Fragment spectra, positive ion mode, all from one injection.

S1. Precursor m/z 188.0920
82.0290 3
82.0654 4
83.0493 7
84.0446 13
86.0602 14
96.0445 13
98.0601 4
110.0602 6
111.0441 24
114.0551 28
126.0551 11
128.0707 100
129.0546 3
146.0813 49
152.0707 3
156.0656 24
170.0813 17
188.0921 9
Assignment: C8H13NO4, [M+H]+: Alaremycin 2 or an isomer (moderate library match). CC(=O)NC(C)C(=O)CCC(=O)O. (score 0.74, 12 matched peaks). RT 1.3 min.
Peak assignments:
82.0654 C5H8N+
83.0493 C5H7O+
86.0602 C4H8NO+
110.0602 C6H8NO+ loss of C2H6O3
111.0441 C6H7O2+ loss of C2H7NO2
128.0707 C6H10NO2+ loss of C2H4O2
129.0546 C6H9O3+ loss of C2H5NO
146.0813 C6H12NO3+ loss of C2H2O
170.0813 C8H12NO3+ loss of H2O
188.0921 C8H14NO4+ (precursor)

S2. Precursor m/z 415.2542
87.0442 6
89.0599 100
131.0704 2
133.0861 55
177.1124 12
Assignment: Level 3: C18H38O10 | [M+H]+ | Nonaethylene glycol or isomer | OCCOCCOCCOCCOCCOCCOCCOCCOCCO. RT 3.8 min.
Peak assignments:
87.0442 C4H7O2+
89.0599 C4H9O2+
131.0704 C6H11O3+
133.0861 C6H13O3+
177.1124 C8H17O4+

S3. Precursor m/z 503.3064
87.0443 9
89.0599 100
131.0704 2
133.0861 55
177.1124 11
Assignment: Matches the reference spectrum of undecaethylene glycol. Formula C22H46O12, ion [M+H]+, structure OCCOCCOCCOCCOCCOCCOCCOCCOCCOCCOCCO. RT 4.3 min.
Peak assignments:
87.0443 C4H7O2+
89.0599 C4H9O2+ (*CCOCCO)
131.0704 C6H11O3+
133.0861 C6H13O3+ (*CCOCCOCCO)
177.1124 C8H17O4+ (*CCOCCOCCOCCO)

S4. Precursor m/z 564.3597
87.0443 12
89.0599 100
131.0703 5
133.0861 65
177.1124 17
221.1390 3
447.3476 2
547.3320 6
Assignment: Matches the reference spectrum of dodecaethylene glycol. Formula C24H50O13, ion [M+NH4]+, structure OCCOCCOCCOCCOCCOCCOCCOCCOCCOCCOCCOCCO. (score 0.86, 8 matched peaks). RT 4.5 min.
Peak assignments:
87.0443 C4H7O2+
89.0599 C4H9O2+ (*CCOCCO)
131.0703 C6H11O3+
133.0861 C6H13O3+ (*CCOCCOCCO)
177.1124 C8H17O4+ (*CCOCCOCCOCCO)
221.1390 C10H21O5+ (*CCOCCOCCOCCOCCO)
547.3320 C24H51O13+ loss of NH3

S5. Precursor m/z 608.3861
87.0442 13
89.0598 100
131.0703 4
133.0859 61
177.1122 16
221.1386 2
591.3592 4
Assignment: [M+NH4]+ of C26H54O14. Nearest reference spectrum HO-PEG13-OH, C(COCCOCCOCCOCCOCCOCCOCCOCCO)OCCOCCOCCOCCO; the fit is partial, so an isomer is as likely. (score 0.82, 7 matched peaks). RT 4.5 min.
Peak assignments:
87.0442 C4H7O2+
89.0598 C4H9O2+
133.0859 C6H13O3+
177.1122 C8H17O4+
221.1386 C10H21O5+

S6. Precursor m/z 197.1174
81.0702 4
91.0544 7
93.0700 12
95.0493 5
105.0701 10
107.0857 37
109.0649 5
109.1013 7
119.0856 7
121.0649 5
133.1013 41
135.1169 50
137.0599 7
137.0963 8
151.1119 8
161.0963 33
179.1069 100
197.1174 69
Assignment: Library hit: Loliolide; C11H16O3; [M+H]+; CC1(C)CC(O)CC2(C)OC(=O)C=C12. RT 4.5 min.
Peak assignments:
81.0702 C6H9+
91.0544 C7H7+
93.0700 C7H9+
95.0493 C6H7O+
105.0701 C8H9+ loss of C3H8O3
107.0857 C8H11+ loss of C3H6O3
109.0649 C7H9O+ loss of C4H8O2
109.1013 C8H13+ loss of C3H4O3
119.0856 C9H11+ loss of C2H6O3
121.0649 C8H9O+ loss of C3H8O2
133.1013 C10H13+ loss of CH2O2 + H2O
135.1169 C10H15+ loss of CH2O3
137.0599 C8H9O2+ loss of C3H8O
137.0963 C9H13O+ loss of C2H4O2
151.1119 C10H15O+ loss of CH2O2
161.0963 C11H13O+ loss of 2 H2O
179.1069 C11H15O2+ loss of H2O
197.1174 C11H17O3+ (precursor)

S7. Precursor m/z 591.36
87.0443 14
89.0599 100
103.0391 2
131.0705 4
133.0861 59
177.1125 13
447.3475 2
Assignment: C26H54O14, seen as [M+H]+. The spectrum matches HO-PEG13-OH, OCCOCCOCCOCCOCCOCCOCCOCCOCCOCCOCCOCCOCCO (MSI level 2). RT 4.6 min.
Peak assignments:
87.0443 C4H7O2+
89.0599 C4H9O2+ (*CCOCCO)
131.0705 C6H11O3+
133.0861 C6H13O3+ (*CCOCCOCCO)
177.1125 C8H17O4+ (*CCOCCOCCOCCO)

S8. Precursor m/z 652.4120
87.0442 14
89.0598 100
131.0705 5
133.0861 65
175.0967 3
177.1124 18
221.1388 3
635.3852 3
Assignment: Level 3: C28H58O15 | [M+NH4]+ | HO-PEG14-OH or isomer | OCCOCCOCCOCCOCCOCCOCCOCCOCCOCCOCCOCCOCCOCCO. RT 4.7 min.
Peak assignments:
87.0442 C4H7O2+
89.0598 C4H9O2+
131.0705 C6H11O3+
133.0861 C6H13O3+
175.0967 C8H15O4+
177.1124 C8H17O4+
221.1388 C10H21O5+
635.3852 C28H59O15+ loss of NH3

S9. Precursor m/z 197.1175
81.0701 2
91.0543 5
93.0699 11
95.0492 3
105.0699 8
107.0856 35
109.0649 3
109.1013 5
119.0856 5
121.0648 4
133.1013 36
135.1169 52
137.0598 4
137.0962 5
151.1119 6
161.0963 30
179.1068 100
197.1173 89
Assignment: Level 2: Loliolide | C11H16O3 | [M+H]+ | CC1(C)CC(O)CC2(C)OC(=O)C=C12. RT 4.9 min.
Peak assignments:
81.0701 C6H9+
91.0543 C7H7+
93.0699 C7H9+
95.0492 C6H7O+
105.0699 C8H9+ loss of C3H8O3
107.0856 C8H11+ loss of C3H6O3
109.0649 C7H9O+ loss of C4H8O2
109.1013 C8H13+ loss of C3H4O3
119.0856 C9H11+ loss of C2H6O3
121.0648 C8H9O+ loss of C3H8O2
133.1013 C10H13+ loss of CH2O2 + H2O
135.1169 C10H15+ loss of CH2O3
137.0598 C8H9O2+ loss of C3H8O
137.0962 C9H13O+ loss of C2H4O2
151.1119 C10H15O+ loss of CH2O2
161.0963 C11H13O+ loss of 2 H2O
179.1068 C11H15O2+ loss of H2O
197.1173 C11H17O3+ (precursor)

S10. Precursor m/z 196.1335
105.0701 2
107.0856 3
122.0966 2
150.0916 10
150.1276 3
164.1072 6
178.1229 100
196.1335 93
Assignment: Unknown. RT 6.0 min.

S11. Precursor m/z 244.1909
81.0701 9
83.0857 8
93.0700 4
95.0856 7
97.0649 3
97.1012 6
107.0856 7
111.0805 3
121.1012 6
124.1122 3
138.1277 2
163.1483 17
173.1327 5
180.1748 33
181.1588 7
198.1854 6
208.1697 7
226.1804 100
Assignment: Level 2: N-Undecanoylglycine | C13H25NO3 | [M+H]+ | CCCCCCCCCCC(=O)NCC(=O)O Chain, branch and double-bond positions are not determined. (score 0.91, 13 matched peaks). RT 7.4 min.
Peak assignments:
81.0701 C6H9+
83.0857 C6H11+
95.0856 C7H11+
97.1012 C7H13+
107.0856 C8H11+
111.0805 C7H11O+
121.1012 C9H13+
163.1483 C12H19+ loss of CH7NO3
173.1327 C13H17+ loss of H9NO3
180.1748 C12H22N+ loss of CH2O2 + H2O
181.1588 C12H21O+ loss of CH5NO2
198.1854 C12H24NO+ loss of CH2O2
226.1804 C13H24NO2+ loss of H2O

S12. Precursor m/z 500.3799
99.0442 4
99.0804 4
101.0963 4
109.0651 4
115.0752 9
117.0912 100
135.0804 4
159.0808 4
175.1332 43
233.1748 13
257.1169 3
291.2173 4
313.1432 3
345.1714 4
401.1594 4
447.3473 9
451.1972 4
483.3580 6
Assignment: No confident match or formula. RT 7.7 min.

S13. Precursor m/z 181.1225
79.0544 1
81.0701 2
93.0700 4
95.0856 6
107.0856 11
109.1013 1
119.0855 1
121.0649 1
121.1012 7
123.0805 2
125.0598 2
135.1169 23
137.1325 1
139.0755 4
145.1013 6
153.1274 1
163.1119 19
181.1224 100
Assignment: C11H16O2, seen as [M+H]+. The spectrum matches Dihydroactinidiolide, CC1(C)CCCC2(C)OC(=O)C=C12 (MSI level 2). RT 7.8 min.
Peak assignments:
79.0544 C6H7+
81.0701 C6H9+
93.0700 C7H9+ loss of C4H8O2
95.0856 C7H11+ loss of C4H6O2
107.0856 C8H11+ loss of C3H6O2
109.1013 C8H13+ loss of C3H4O2
119.0855 C9H11+ loss of C2H6O2
121.0649 C8H9O+ loss of C3H8O
121.1012 C9H13+ loss of C2H4O2
123.0805 C8H11O+ loss of C3H6O
125.0598 C7H9O2+ loss of C4H8
135.1169 C10H15+ loss of CH2O2
137.1325 C10H17+ loss of CO2
139.0755 C8H11O2+ loss of C3H6
145.1013 C11H13+ loss of 2 H2O
153.1274 C10H17O+ loss of CO
163.1119 C11H15O+ loss of H2O
181.1224 C11H17O2+ (precursor)

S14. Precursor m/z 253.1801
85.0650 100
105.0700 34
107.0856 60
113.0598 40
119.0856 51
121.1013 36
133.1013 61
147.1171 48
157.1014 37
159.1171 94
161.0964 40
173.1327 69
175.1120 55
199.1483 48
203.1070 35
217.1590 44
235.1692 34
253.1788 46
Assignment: [M+H]+ of C15H24O3. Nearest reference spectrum ilicic acid, C=C(C(=O)O)C1CCC2(C)CCCC(C)(O)C2C1; the fit is partial, so an isomer is as likely. Ambiguous: 7-methylidene-10-oxo-4-propan-2-ylundec-5-enoic acid (C=C(C=CC(CCC(=O)O)C(C)C)CCC(C)=O) fits too. RT 8.0 min.
Peak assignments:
85.0650 C5H9O+
105.0700 C8H9+
107.0856 C8H11+
119.0856 C9H11+
121.1013 C9H13+
133.1013 C10H13+
147.1171 C11H15+
157.1014 C12H13+ loss of C3H12O3
159.1171 C12H15+ loss of C3H10O3
173.1327 C13H17+ loss of C2H8O3
199.1483 C15H19+ loss of 3 H2O
217.1590 C15H21O+ loss of 2 H2O
235.1692 C15H23O2+ loss of H2O
253.1788 C15H25O3+ (precursor)

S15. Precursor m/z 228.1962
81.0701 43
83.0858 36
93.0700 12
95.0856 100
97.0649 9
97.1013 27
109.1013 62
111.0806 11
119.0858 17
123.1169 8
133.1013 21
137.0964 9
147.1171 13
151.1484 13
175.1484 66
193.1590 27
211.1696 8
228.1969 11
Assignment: Unknown. RT 8.1 min.

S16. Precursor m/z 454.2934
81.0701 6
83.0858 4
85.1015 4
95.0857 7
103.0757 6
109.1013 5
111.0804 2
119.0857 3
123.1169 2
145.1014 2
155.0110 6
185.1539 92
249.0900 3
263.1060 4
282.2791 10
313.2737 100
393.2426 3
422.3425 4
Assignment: lysophosphatidylethanolamine; LPE 16:0; C21H44NO7P; [M+H]+. RT 10.2 min.
Peak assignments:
81.0701 C6H9+
85.1015 C6H13+
95.0857 C7H11+
103.0757 C5H11O2+
109.1013 C8H13+
155.0110 C3H8O5P+
185.1539 C11H21O2+
282.2791 C18H36NO+
313.2737 C19H37O3+

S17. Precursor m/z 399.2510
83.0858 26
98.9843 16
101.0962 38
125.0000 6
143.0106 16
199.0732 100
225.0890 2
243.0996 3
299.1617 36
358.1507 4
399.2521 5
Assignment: Tri(butoxyethyl)phosphate, C18H39O7P, [M+H]+, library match (level 2). SMILES CCCCOCCOP(=O)(OCCOCCCC)OCCOCCCC. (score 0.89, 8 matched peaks). RT 10.4 min.
Peak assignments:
83.0858 C6H11+
98.9843 H4O4P+
101.0962 C6H13O+ (*CCOCCCC)
125.0000 C2H6O4P+
143.0106 C2H8O5P+
199.0732 C6H16O5P+
225.0890 C8H18O5P+
243.0996 C8H20O6P+
299.1617 C12H28O6P+ (*OP(=O)(OCCOCCCC)OCCOCCCC)
399.2521 C18H40O7P+ (precursor)

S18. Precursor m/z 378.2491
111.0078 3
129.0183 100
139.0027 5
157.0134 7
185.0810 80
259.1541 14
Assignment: Level 2: Tributyl citrate | C18H32O7 | [M+NH4]+ | O(CCCC)C(=O)CC(O)(CC(=O)OCCCC)C(=O)OCCCC Regioisomers cannot be ruled out by MS2. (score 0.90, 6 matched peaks). RT 10.5 min.
Peak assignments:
111.0078 C5H3O3+
129.0183 C5H5O4+
157.0134 C6H5O5+
185.0810 C9H13O4+
259.1541 C13H23O5+

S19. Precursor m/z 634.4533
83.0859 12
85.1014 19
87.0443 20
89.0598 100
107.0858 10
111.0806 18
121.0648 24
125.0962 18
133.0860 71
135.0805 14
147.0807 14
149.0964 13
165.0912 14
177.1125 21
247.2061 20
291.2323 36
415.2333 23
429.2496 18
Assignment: [M+NH4]+ of C33H60O10. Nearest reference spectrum Nonoxynol-9, CCCCCCCCCc1ccc(OCCOCCOCCOCCOCCOCCOCCOCCOCCO)cc1; the fit is partial, so an isomer is as likely. RT 10.7 min.
Peak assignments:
85.1014 C6H13+
87.0443 C4H7O2+
89.0598 C4H9O2+
121.0648 C8H9O+
133.0860 C6H13O3+
135.0805 C9H11O+
147.0807 C10H11O+
149.0964 C10H13O+
165.0912 C10H13O2+
177.1125 C8H17O4+
247.2061 C17H27O+
291.2323 C19H31O2+

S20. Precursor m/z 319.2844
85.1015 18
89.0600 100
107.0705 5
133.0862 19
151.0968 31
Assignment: Level 3: C18H38O4 | [M+H]+ | Triethylene Glycol Monododecyl Ether or isomer | C(CCCCCCC)CCCCOCCOCCOCCO Chain, branch and double-bond positions are not determined. RT 10.9 min.
Peak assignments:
85.1015 C6H13+
107.0705 C4H11O3+
151.0968 C6H15O4+

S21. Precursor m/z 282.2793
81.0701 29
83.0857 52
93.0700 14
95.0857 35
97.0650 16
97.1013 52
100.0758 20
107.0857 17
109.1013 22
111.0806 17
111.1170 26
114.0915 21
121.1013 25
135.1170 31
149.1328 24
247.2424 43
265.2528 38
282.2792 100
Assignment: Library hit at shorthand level: FA 18:1 amide | C18H35NO | [M+H]+. RT 11.2 min.
Peak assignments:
81.0701 C6H9+
83.0857 C6H11+
93.0700 C7H9+
95.0857 C7H11+
97.0650 C6H9O+
97.1013 C7H13+
100.0758 C5H10NO+
107.0857 C8H11+
109.1013 C8H13+
111.0806 C7H11O+
111.1170 C8H15+
114.0915 C6H12NO+
121.1013 C9H13+
135.1170 C10H15+
149.1328 C11H17+
247.2424 C18H31+ loss of H2O + NH3
265.2528 C18H33O+ loss of NH3
282.2792 C18H36NO+ (precursor)

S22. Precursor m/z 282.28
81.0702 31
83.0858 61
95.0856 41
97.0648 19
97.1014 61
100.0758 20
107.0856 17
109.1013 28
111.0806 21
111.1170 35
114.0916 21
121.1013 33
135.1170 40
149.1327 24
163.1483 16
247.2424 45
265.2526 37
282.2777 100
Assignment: FA 18:1 amide, C18H35NO, [M+H]+ (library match). RT 11.8 min.
Peak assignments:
81.0702 C6H9+
83.0858 C6H11+
95.0856 C7H11+
97.0648 C6H9O+
97.1014 C7H13+
100.0758 C5H10NO+
107.0856 C8H11+
109.1013 C8H13+
111.0806 C7H11O+
111.1170 C8H15+
114.0916 C6H12NO+
121.1013 C9H13+
135.1170 C10H15+
149.1327 C11H17+
247.2424 C18H31+ loss of H2O + NH3
265.2526 C18H33O+ loss of NH3
282.2777 C18H36NO+ (precursor)

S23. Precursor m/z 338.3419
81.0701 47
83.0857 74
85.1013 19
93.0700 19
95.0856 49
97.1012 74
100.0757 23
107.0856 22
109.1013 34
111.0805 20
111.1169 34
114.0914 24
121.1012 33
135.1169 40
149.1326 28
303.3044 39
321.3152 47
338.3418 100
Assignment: FA 22:1 amide, C22H43NO, [M+H]+ (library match). RT 12.4 min.
Peak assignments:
81.0701 C6H9+
83.0857 C6H11+
85.1013 C6H13+
93.0700 C7H9+
95.0856 C7H11+
97.1012 C7H13+
100.0757 C5H10NO+
107.0856 C8H11+
109.1013 C8H13+
111.0805 C7H11O+
111.1169 C8H15+
114.0914 C6H12NO+
121.1012 C9H13+
135.1169 C10H15+
149.1326 C11H17+
303.3044 C22H39+ loss of H2O + NH3
321.3152 C22H41O+ loss of NH3
338.3418 C22H44NO+ (precursor)

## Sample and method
Source given for the study: environmental samples
Acquired on: Q Exactive
Preparation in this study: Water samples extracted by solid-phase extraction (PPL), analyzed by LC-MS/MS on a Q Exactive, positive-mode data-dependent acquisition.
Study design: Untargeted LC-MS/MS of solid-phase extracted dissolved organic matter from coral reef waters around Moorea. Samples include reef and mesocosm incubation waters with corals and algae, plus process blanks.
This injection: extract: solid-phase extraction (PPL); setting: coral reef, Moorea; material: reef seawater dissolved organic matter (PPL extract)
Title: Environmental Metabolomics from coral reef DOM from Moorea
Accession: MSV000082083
